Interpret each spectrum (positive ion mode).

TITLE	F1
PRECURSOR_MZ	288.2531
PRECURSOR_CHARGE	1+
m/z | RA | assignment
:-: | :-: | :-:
57.0700 | 3 | C4H9+
70.0650 | 8 | C4H8N+
88.0755 | 59 | C4H10NO+
106.0860 | 100 | C4H12NO2+
227.2001 | 28 | C14H27O2+ (C2H7NO lost)
270.2424 | 4 | C16H32NO2+ (H2O lost)
288.2529 | 9 | C16H34NO3+ precursor
//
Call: Lauryl diethanolamide, C16H33NO3, [M+H]+, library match (level 2). SMILES CCCCCCCCCCCC(=O)N(CCO)CCO Chain, branch and double-bond positions are not determined. Retention 5.9 min.

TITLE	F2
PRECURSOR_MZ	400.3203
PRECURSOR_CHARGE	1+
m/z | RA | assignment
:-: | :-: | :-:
57.0699 | 12 | C4H9+
66.0811 | 5 | 
69.0695 | 7 | C5H9+
71.0854 | 8 | C5H11+
83.0853 | 7 | C6H11+
91.0541 | 5 | C7H7+
95.0854 | 6 | C7H11+
100.9120 | 5 | 
119.0489 | 100 | C8H7O+
126.8738 | 6 | 
136.0755 | 33 | C8H10NO+
187.2422 | 5 | 
218.1173 | 9 | C13H16NO2+
232.1316 | 7 | 
400.3162 | 29 | C26H42NO2+ precursor
//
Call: Ion formula C26H42NO2+; adduct and structure open. Retention 6.5 min.

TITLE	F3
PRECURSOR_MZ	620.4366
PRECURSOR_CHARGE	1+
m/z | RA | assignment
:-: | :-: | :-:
57.0700 | 53 | C4H9+
69.0969 | 9 | 
73.0644 | 9 | 
87.0435 | 17 | C4H7O2+
89.0595 | 100 | C4H9O2+
116.8383 | 11 | 
121.0643 | 24 | C8H9O+
133.0859 | 70 | C6H13O3+
165.0905 | 23 | C10H13O2+
177.1109 | 16 | C8H17O4+
233.1895 | 30 | C16H25O+
247.8877 | 10 | 
277.2154 | 39 | C18H29O2+
284.8585 | 12 | 
310.0374 | 12 | 
523.7356 | 14 | 
//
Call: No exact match. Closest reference: Nonoxynol-9, CCCCCCCCCc1ccc(OCCOCCOCCOCCOCCOCCOCCOCCOCCO)cc1 ([M+NH4]+ 634.4525), shifted by -14.0157 (-CH2). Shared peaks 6, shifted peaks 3. So [M+NH4]+ of C32H58O10. The link is tentative. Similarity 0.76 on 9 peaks. Retention 6.0 min.

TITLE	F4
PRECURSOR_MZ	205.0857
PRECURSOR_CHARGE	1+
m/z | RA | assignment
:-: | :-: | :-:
57.0700 | 8 | C4H9+
121.0281 | 2 | 
149.0229 | 100 | C8H5O3+ (C4H8 lost)
//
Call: Ion formula C12H13O3+; adduct and structure open. Retention 6.2 min.
Chance of each structure: Monobutyl phthalate, CCCCOC(=O)c1ccccc1C(=O)O as [M+H-H2O]+: 0.30 | 4-acetyl-2-prop-2-enoxybenzaldehyde, C=CCOc1cc(C(C)=O)ccc1C=O as [M+H]+: 0.03 | none of these: 0.67

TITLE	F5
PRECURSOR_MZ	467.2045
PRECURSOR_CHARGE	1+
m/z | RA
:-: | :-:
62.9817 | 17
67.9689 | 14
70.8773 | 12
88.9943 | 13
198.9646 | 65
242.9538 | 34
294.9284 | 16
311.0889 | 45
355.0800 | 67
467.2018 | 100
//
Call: Not annotated. Retention 5.9 min.

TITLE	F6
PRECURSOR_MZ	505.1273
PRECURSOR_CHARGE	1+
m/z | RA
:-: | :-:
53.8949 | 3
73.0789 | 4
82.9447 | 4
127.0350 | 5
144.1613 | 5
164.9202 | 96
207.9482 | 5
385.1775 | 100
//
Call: Unknown. Retention 6.4 min.

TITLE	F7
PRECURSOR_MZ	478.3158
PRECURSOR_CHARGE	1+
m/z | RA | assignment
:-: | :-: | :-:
57.0699 | 14 | C4H9+
102.1400 | 5 | 
107.0491 | 18 | C7H7O+
119.0856 | 7 | C9H11+
121.0645 | 10 | C8H9O+
121.1090 | 6 | 
133.0647 | 26 | C9H9O+
135.0806 | 18 | C9H11O+
147.0801 | 100 | C10H11O+
165.0905 | 10 | C10H13O2+
181.0856 | 17 | C10H13O3+
237.1487 | 8 | C14H21O3+
301.1340 | 6 | 
//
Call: Best ion formula, uncertain: C27H44NO6+. Retention 6.5 min.

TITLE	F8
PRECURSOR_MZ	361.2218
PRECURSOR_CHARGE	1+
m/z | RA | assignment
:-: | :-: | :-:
55.0543 | 2 | 
57.0700 | 8 | C4H9+ from *CCCC
97.1011 | 3 | 
111.0072 | 2 | C5H3O3+
129.0180 | 100 | C5H5O4+
139.0025 | 4 | 
149.0233 | 13 | 
157.0133 | 7 | C6H5O5+
185.0806 | 39 | C9H13O4+
209.0466 | 3 | 
272.8751 | 2 | 
//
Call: [M+H]+ of Tributyl citrate (C18H32O7); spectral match. CCCCOC(=O)CC(O)(CC(=O)OCCCC)C(=O)OCCCC. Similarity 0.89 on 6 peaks. Retention 6.6 min.

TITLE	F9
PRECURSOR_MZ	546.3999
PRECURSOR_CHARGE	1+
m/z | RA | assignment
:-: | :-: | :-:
57.0700 | 20 | C4H9+
71.0855 | 25 | C5H11+
81.0228 | 17 | 
81.0268 | 20 | 
89.0595 | 100 | 
121.0653 | 23 | C8H9O+
133.0857 | 55 | 
165.0908 | 25 | C10H13O2+
184.7759 | 17 | 
247.2044 | 44 | C17H27O+
291.2319 | 38 | C19H31O2+
441.9149 | 19 | 
463.0182 | 21 | 
//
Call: C29H56NO8+; most likely C29H52O8 as [M+NH4]+. No structure assigned. Retention 6.5 min.
Chance of each structure for C29H52O8 [M+NH4]+: CCCCCCCCCc1ccc(OCCOCCOCCOCCOCCOCCOCCO)cc1: 0.49 | CCCCCCC(C)(C)c1ccc(OCCOCCOCCOCCOCCOCCOCCO)cc1: 0.06 | CCC(C)CCC(CC)c1ccc(OCCOCCOCCOCCOCCOCCOCCO)cc1: 0.05 | CC(C)CCCCCCc1ccc(OCCOCCOCCOCCOCCOCCOCCO)cc1: 0.03 | none of these: 0.37

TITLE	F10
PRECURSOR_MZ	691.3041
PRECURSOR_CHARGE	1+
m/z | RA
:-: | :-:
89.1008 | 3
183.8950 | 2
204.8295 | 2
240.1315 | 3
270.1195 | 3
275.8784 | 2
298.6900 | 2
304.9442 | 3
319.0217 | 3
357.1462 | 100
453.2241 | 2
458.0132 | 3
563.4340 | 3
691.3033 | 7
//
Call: Unassigned. Retention 5.8 min.

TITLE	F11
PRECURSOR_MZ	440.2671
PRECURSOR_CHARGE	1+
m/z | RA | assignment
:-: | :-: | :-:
57.0058 | 7 | 
57.0700 | 68 | C4H9+
58.0169 | 6 | 
71.0854 | 100 | C5H11+
85.1011 | 22 | 
89.0596 | 49 | 
92.8623 | 7 | 
99.0074 | 34 | C4H3O3+
101.0232 | 17 | C4H5O3+
117.0176 | 12 | C4H5O4+
133.0855 | 34 | 
156.1439 | 7 | 
170.9010 | 7 | 
177.1114 | 10 | 
180.9803 | 66 | C4H5O6S+
198.9902 | 94 | C4H7O7S+
354.9936 | 8 | 
358.1501 | 12 | 
//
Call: Formula C20H38O7S, ion [M+NH4]+. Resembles Docusate (CCCCC(CC)COC(=O)CC(C(=O)OCC(CC)CCCC)S(=O)(=O)O) but not peak for peak; possibly an isomer. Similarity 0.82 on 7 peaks. Retention 5.9 min.

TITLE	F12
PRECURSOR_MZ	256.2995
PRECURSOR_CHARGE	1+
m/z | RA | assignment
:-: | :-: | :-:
57.0700 | 1 | C4H9+
60.0809 | 3 | C3H10N+
131.1624 | 1 | 
256.2992 | 100 | C17H38N+ precursor
//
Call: Ion formula C17H38N+; adduct and structure open. Retention 6.2 min.

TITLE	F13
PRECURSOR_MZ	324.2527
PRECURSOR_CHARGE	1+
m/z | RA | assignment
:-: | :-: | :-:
55.0543 | 18 | C4H7+
67.0542 | 71 | C5H7+
69.0699 | 65 | C5H9+
81.0697 | 92 | C6H9+
83.0854 | 32 | C6H11+
93.0698 | 19 | C7H9+
95.0854 | 100 | C7H11+
97.1010 | 18 | C7H13+
105.0696 | 13 | C8H9+
109.1010 | 98 | C8H13+
111.1164 | 13 | C8H15+
121.1008 | 23 | C9H13+
123.1166 | 33 | C9H15+
133.1008 | 18 | C10H13+
135.1164 | 19 | C10H15+
147.1167 | 18 | C11H15+
217.1946 | 16 | C16H25+
235.2053 | 34 | C16H27O+ (C3H7NO2 lost)
//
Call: Ion formula C19H34NO3+; adduct and structure open. Retention 5.8 min.

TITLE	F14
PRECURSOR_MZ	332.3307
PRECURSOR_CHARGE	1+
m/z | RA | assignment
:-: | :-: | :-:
58.0652 | 14 | C3H8N+
91.0540 | 42 | C7H7+
240.2679 | 31 | C16H34N+ (C7H8 lost)
332.3301 | 100 | C23H42N+ precursor
//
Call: [M]+ of C23H42N: Benzyl-dimethyl-tetradecylammonium, CCCCCCCCCCCCCC[N+](C)(C)Cc1ccccc1, or an isomer much like it. Likely class: Benzene and substituted derivatives. Retention 6.4 min.
Chance of each structure for C23H42N [M]+: Benzyl-dimethyl-tetradecylammonium, CCCCCCCCCCCCCC[N+](C)(C)Cc1ccccc1: 0.97 | none of these: 0.03

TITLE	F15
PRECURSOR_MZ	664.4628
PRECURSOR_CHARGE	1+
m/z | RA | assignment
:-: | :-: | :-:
57.0700 | 59 | C4H9+
87.0438 | 22 | C4H7O2+
89.0595 | 100 | C4H9O2+
103.0536 | 9 | C8H7+
105.0404 | 10 | 
113.0347 | 9 | 
121.0647 | 23 | C8H9O+
128.1127 | 9 | 
133.0858 | 57 | C6H13O3+
147.0800 | 18 | C10H11O+
165.0908 | 14 | C10H13O2+
177.1115 | 12 | C8H17O4+
184.0723 | 12 | C9H12O4+•
233.1895 | 41 | C16H25O+
236.8615 | 10 | 
277.2151 | 37 | C18H29O2+
484.1200 | 11 | 
//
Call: C34H66NO11+; most likely C34H62O11 as [M+NH4]+. No structure assigned. Retention 5.9 min.
Chance of each structure for C34H62O11 [M+NH4]+: Oxtoxynol-10, CC(C)(C)CC(C)(C)c1ccc(OCCOCCOCCOCCOCCOCCOCCOCCOCCOCCO)cc1: 0.48 | CCCCCCCCc1ccc(OCCOCCOCCOCCOCCOCCOCCOCCOCCOCCO)cc1: 0.10 | none of these: 0.42

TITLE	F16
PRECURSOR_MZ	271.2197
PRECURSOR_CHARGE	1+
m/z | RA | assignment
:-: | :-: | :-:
57.0700 | 5 | C4H9+
59.9903 | 2 | 
74.0963 | 3 | 
83.0853 | 7 | C6H11+
116.0527 | 10 | C5H10NS+
130.1588 | 100 | C8H20N+
172.1152 | 18 | C9H18NS+ (C6H13N lost)
271.2193 | 12 | C15H31N2S+ precursor
//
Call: C15H31N2S+; most likely C15H30N2S as [M+H]+. No structure assigned. Retention 6.2 min.
Chance of each structure for C15H30N2S [M+H]+: 1,1-dibutyl-3-cyclohexylthiourea, CCCCN(CCCC)C(=S)NC1CCCCC1: 0.36 | 3-cyclohexyl-1,1-bis(2-methylpropyl)thiourea, CC(C)CN(CC(C)C)C(=S)NC1CCCCC1: 0.15 | none of these: 0.49

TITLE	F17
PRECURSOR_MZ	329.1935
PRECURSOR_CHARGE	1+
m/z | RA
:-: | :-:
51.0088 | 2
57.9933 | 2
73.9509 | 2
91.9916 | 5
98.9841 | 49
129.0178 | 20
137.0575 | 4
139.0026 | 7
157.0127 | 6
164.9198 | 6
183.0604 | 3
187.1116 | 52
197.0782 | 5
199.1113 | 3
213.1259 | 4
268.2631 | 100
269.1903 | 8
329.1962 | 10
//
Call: Unassigned. Retention 6.5 min.

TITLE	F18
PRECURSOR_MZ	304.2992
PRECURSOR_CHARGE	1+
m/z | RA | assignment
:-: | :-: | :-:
58.0653 | 12 | C3H8N+
91.0540 | 41 | C7H7+
212.2368 | 29 | C14H30N+ (C7H8 lost)
304.2990 | 100 | C21H38N+ precursor
//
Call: [M]+ of C21H38N: Benzododecinium, CCCCCCCCCCCC[N+](C)(C)Cc1ccccc1, or an isomer much like it. Retention 5.7 min.
Chance of each structure for C21H38N [M]+: Benzododecinium, CCCCCCCCCCCC[N+](C)(C)Cc1ccccc1: 0.97 | none of these: 0.03

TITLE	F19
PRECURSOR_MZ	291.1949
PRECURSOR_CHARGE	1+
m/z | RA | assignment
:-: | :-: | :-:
109.1009 | 3 | 
173.0108 | 5 | 
233.1528 | 2 | 
249.1843 | 100 | C16H25O2+ (C2H2O lost)
291.1951 | 35 | C18H27O3+ precursor
//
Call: Ion formula C18H27O3+; adduct and structure open. Retention 5.8 min.

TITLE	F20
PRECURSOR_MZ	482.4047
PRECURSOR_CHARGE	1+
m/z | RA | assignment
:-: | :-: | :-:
55.9095 | 7 | 
57.0700 | 34 | C4H9+
71.0854 | 30 | C5H11+
85.1008 | 16 | C6H13+
89.0595 | 100 | 
133.0857 | 40 | 
164.9198 | 14 | 
262.0833 | 9 | 
272.9045 | 11 | 
276.9910 | 10 | 
409.2383 | 10 | 
//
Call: C25H56NO7+; most likely C25H52O7 as [M+NH4]+. No structure assigned. Retention 6.0 min.
Chance of each structure for C25H52O7 [M+NH4]+: CCCCCCCCCCCCCOCCOCCOCCOCCOCCOCCO: 0.30 | none of these: 0.70

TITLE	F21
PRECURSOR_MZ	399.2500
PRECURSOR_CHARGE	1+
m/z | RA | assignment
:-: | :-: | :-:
55.0544 | 41 | C4H7+
57.0700 | 99 | C4H9+ from *CCCC
59.0492 | 10 | C3H7O+
83.0853 | 34 | C6H11+
98.9838 | 19 | H4O4P+
99.9762 | 4 | 
101.0959 | 62 | C6H13O+ from *CCOCCCC
111.0438 | 7 | C6H7O2+
124.9997 | 8 | C2H6O4P+
129.0545 | 6 | C6H9O3+
143.0103 | 18 | C2H8O5P+
160.1446 | 5 | 
199.0727 | 100 | C6H16O5P+
215.8349 | 4 | 
252.8165 | 4 | 
294.1371 | 4 | 
299.1624 | 19 | C12H28O6P+ from *OP(=O)(OCCOCCCC)OCCOCCCC
386.6723 | 4 | 
//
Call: [M+H]+ of C18H39O7P: Tri(butoxyethyl)phosphate, CCCCOCCOP(=O)(OCCOCCCC)OCCOCCCC. Retention 6.1 min.
Chance of each structure for C18H39O7P [M+H]+: Tri(butoxyethyl)phosphate, CCCCOCCOP(=O)(OCCOCCCC)OCCOCCCC: 0.96 | none of these: 0.04

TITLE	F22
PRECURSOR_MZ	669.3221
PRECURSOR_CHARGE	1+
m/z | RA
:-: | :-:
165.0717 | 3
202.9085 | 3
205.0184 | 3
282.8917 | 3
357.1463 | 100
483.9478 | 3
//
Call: Unassigned. Retention 5.8 min.

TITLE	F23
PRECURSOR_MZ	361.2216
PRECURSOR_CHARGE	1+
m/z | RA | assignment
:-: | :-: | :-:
58.0507 | 4 | 
66.9441 | 3 | 
68.9966 | 3 | C3HO2+
84.9438 | 3 | 
111.0079 | 5 | C5H3O3+
129.0179 | 100 | C5H5O4+
139.0022 | 5 | 
157.0126 | 7 | C6H5O5+
185.0805 | 43 | C9H13O4+
232.0322 | 4 | 
233.9541 | 4 | 
312.2580 | 4 | 
//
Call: Putatively Tributyl citrate (C18H32O7, [M+H]+): CCCCOC(=O)CC(O)(CC(=O)OCCCC)C(=O)OCCCC. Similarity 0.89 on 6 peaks. Retention 6.1 min.

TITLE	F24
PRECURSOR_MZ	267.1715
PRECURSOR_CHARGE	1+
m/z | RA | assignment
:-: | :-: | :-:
98.9839 | 100 | H4O4P+
155.0463 | 5 | C4H12O4P+
//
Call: [M+H]+ of C12H27O4P: Tributyl phosphate, CCCCOP(=O)(OCCCC)OCCCC. Retention 6.2 min.
Chance of each structure for C12H27O4P [M+H]+: Tributyl phosphate, CCCCOP(=O)(OCCCC)OCCCC: 0.91 | none of these: 0.09

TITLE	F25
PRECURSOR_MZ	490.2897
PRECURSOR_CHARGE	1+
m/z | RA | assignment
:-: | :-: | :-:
57.9585 | 6 | 
86.0961 | 17 | C5H12N+
104.1068 | 100 | C5H14NO+
146.9814 | 19 | C2H5NaO4P+
193.0092 | 6 | 
260.2859 | 7 | 
272.7342 | 6 | 
272.8836 | 7 | 
285.2419 | 17 | C17H33O3+
431.2156 | 78 | C19H37NaO7P+ (C3H9N lost)
483.4327 | 8 | 
490.2890 | 8 | C22H46NNaO7P+ precursor
//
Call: C22H46NO7P, seen as [M+Na]+: LPC 14:0. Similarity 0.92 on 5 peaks. Retention 6.3 min.

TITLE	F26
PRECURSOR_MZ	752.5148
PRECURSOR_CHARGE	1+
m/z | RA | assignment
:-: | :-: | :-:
57.0701 | 30 | C4H9+
89.0595 | 100 | C4H9O2+
91.9915 | 37 | 
133.0858 | 65 | C6H13O3+
146.9155 | 16 | 
203.8183 | 19 | 
233.1884 | 43 | 
277.2161 | 36 | C18H29O2+
//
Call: C38H74NO13+; most likely C38H70O13 as [M+NH4]+. No structure assigned. Likely class: Benzene and substituted derivatives. Retention 5.8 min.
Chance of each structure for C38H70O13 [M+NH4]+: CC(C)(C)CC(C)(C)c1ccc(OCCOCCOCCOCCOCCOCCOCCOCCOCCOCCOCCOCCO)cc1: 0.46 | CCCCCCCCc1ccc(OCCOCCOCCOCCOCCOCCOCCOCCOCCOCCOCCOCCO)cc1: 0.11 | none of these: 0.43

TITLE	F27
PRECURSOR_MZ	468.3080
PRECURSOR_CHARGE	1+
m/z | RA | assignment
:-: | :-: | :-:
60.0809 | 2 | 
86.0963 | 13 | C5H12N+
104.1068 | 73 | C5H14NO+
124.9995 | 5 | C2H6O4P+
184.0731 | 100 | C5H15NO4P+
285.2426 | 4 | 
450.2983 | 6 | C22H45NO6P+ (H2O lost)
468.3085 | 13 | C22H47NO7P+ precursor
//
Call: Fragments are those of a lysophosphatidylcholine. Mass fits LPC 14:0, C22H46NO7P, as [M+H]+. The spectrum gives chain length, not branching or attachment site. Retention 6.2 min.

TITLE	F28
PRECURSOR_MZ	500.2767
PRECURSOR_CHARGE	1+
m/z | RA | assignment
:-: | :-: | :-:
67.0542 | 43 | C5H7+
79.0542 | 27 | C6H7+
81.0697 | 30 | C6H9+
91.0538 | 18 | C7H7+
91.9972 | 19 | CH2NO4+
93.0698 | 28 | C7H9+
95.0856 | 19 | C7H11+
105.0694 | 22 | C8H9+
107.0853 | 22 | C8H11+
117.0700 | 30 | C9H9+
119.0852 | 21 | C9H11+
129.0549 | 23 | C6H9O3+
131.0853 | 39 | C10H11+
133.1015 | 17 | C10H13+
145.1010 | 32 | C11H13+
159.1164 | 18 | C12H15+
350.8185 | 17 | 
359.2578 | 100 | C23H35O3+
//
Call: Fragments are those of a lysophosphatidylethanolamine. Mass fits LPE 20:5, C25H42NO7P, as [M+H]+. Retention 6.3 min.

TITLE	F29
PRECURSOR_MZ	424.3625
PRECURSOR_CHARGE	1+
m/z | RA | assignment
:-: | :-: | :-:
53.9904 | 5 | 
57.0699 | 23 | C4H9+
71.0855 | 19 | C5H11+
85.1009 | 14 | C6H13+
89.0595 | 100 | 
120.8674 | 6 | 
133.0855 | 37 | 
166.9413 | 7 | 
177.1106 | 8 | 
195.1219 | 9 | C8H19O5+
//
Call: [M+NH4]+ of C22H46O6: Laureth-5, CCCCCCCCCCCCOCCOCCOCCOCCOCCO, or an isomer much like it. Retention 5.7 min.
Chance of each structure for C22H46O6 [M+NH4]+: Laureth-5, CCCCCCCCCCCCOCCOCCOCCOCCOCCO: 0.33 | CCCCCC(C)CCCCCOCCOCCOCCOCCOCCO: 0.07 | CCCCCCCCC(C)CCOCCOCCOCCOCCOCCO: 0.06 | CCCCCCC(C)CCCCOCCOCCOCCOCCOCCO: 0.03 | none of these: 0.51

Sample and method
Source: Homo sapiens
MS platform: Thermo Q Exactive Orbitrap
Sample: genotype: wild type; method: reversed phase C18, positive mode; treatment: 13C3 serine tracer; strain: A549; time: 24 hours; material: lung cancer cells
Study: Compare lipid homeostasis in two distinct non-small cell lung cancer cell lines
